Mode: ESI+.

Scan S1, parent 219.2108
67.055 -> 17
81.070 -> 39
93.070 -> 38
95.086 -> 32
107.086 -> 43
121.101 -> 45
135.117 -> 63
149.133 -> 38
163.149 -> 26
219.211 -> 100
Ion formula C16H27+; adduct and structure open. Confidence 1.00. It comes off at 383 s.
Annotated peaks: m/z 219.211 precursor | m/z 163.149 C12H19+ (C4H8 lost) | m/z 149.133 C11H17+ (C5H10 lost) | m/z 135.117 C10H15+ (C6H12 lost) | m/z 121.101 C9H13+ (C7H14 lost) | m/z 107.086 C8H11+ | m/z 95.086 C7H11+ | m/z 93.070 C7H9+ | m/z 81.070 C6H9+ | m/z 67.055 C5H7+

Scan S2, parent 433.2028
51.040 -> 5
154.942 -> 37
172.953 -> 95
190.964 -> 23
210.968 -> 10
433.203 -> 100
Unassigned. It comes off at 382 s.

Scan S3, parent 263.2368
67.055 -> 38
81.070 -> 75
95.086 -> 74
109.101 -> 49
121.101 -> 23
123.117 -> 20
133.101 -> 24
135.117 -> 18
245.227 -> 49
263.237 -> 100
Ion formula C18H31O+; adduct and structure open. Likely class: Fatty Acyls. Confidence 1.00. It comes off at 380 s.
Annotated peaks: m/z 263.237 precursor | m/z 245.227 C18H29+ (H2O lost) | m/z 135.117 C10H15+ | m/z 133.101 C10H13+ | m/z 123.117 C9H15+ | m/z 121.101 C9H13+ | m/z 109.101 C8H13+ | m/z 95.086 C7H11+ | m/z 81.070 C6H9+ | m/z 67.055 C5H7+

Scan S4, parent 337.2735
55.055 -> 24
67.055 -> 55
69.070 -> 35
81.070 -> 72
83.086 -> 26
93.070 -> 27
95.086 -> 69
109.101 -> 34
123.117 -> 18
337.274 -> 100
Ion formula C21H37O3+; adduct and structure open. Confidence 1.00. It comes off at 383 s.
Annotated peaks: m/z 337.274 precursor | m/z 123.117 C9H15+ | m/z 109.101 C8H13+ | m/z 95.086 C7H11+ | m/z 93.070 C7H9+ | m/z 83.086 C6H11+ | m/z 81.070 C6H9+ | m/z 69.070 C5H9+ | m/z 67.055 C5H7+ | m/z 55.055 C4H7+

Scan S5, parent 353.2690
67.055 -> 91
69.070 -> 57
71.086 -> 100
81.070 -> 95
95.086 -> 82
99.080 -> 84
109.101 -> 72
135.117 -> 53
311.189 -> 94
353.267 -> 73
Ion formula C21H37O4+; adduct and structure open. Confidence 1.00. It comes off at 382 s.
Annotated peaks: m/z 353.267 precursor | m/z 135.117 C10H15+ | m/z 109.101 C8H13+ | m/z 99.080 C6H11O+ | m/z 95.086 C7H11+ | m/z 81.070 C6H9+ | m/z 71.086 C5H11+ | m/z 69.070 C5H9+ | m/z 67.055 C5H7+

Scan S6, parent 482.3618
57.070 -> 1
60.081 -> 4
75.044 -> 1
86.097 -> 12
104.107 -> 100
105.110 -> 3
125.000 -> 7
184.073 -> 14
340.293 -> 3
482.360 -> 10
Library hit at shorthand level: LPC O-16:0 | C24H52NO6P | [M+H]+. It comes off at 382 s.
Annotated peaks: m/z 482.360 precursor | m/z 184.073 C5H15NO4P+ | m/z 125.000 C2H6O4P+ | m/z 104.107 C5H14NO+ | m/z 86.097 C5H12N+ | m/z 75.044 C3H7O2+ | m/z 60.081 C3H10N+ | m/z 57.070 C4H9+

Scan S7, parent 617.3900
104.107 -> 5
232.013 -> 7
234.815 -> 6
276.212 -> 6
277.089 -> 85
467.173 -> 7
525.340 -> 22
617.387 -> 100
No confident match or formula. It comes off at 380 s.

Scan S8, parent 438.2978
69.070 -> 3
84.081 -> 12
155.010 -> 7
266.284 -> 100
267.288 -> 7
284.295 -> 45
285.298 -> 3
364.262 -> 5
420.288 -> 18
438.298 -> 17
[M+H]+ of LPE O-16:1, C21H44NO6P; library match, given at the level the spectrum supports. Belongs to ether lysophosphatidylethanolamine. It comes off at 381 s.
Annotated peaks: m/z 438.298 precursor | m/z 420.288 C21H43NO5P+ (H2O lost) | m/z 364.262 C18H39NO4P+ (C3H6O2 lost) | m/z 284.295 C18H38NO+ | m/z 266.284 C18H36N+ | m/z 155.010 C3H8O5P+ | m/z 84.081 C5H10N+

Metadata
Source: Mus musculus
Instrument: Q Exactive
Study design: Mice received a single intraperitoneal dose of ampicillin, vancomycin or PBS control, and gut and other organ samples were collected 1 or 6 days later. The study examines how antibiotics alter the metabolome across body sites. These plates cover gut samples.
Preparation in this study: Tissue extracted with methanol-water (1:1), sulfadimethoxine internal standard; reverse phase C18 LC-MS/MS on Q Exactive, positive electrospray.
Extract: methanol-water (1:1)
Material: ileum
Method: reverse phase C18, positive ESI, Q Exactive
Dataset: ABX 3D Mouse Plates 1-16
Tags: 3DMouse
